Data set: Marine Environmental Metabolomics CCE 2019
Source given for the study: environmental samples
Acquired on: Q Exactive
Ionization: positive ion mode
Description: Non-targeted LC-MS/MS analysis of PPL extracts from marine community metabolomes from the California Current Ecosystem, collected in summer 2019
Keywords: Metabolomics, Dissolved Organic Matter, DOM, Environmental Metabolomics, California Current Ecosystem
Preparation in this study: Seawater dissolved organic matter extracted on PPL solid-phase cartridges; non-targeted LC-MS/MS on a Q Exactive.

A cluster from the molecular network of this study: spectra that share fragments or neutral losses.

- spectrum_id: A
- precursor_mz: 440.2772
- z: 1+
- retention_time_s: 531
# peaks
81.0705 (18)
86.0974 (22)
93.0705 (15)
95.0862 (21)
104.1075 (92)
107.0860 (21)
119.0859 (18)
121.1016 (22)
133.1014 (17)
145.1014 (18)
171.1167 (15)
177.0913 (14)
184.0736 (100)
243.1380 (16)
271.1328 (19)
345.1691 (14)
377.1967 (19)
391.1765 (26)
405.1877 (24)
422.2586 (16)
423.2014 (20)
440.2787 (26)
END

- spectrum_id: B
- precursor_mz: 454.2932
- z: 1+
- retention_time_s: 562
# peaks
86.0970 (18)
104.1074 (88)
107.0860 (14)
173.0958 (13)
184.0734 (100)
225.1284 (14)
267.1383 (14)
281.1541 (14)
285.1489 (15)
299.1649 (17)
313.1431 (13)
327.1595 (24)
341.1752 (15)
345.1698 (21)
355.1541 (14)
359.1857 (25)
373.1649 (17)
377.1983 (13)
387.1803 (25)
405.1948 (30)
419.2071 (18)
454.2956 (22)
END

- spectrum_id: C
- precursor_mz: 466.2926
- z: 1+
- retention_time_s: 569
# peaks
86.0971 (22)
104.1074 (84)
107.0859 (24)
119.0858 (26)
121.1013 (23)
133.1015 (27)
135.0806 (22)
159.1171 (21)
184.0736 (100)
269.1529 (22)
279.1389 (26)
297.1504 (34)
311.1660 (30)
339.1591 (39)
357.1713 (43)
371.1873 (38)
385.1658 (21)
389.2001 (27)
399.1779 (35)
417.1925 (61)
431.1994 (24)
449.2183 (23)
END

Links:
C vs B: delta m/z 11.9995, +C
C vs A: delta m/z 26.0154, +C2H2

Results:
B: Lipid: LPC 13:0 (C21H44NO7P, [M+H]+). The spectrum gives chain length, not branching or attachment site.
C: Lipid: LPC 14:1 (C22H44NO7P, [M+H]+).
A: lysophosphatidylcholine; LPC 12:0; C20H42NO7P; [M+H]+.
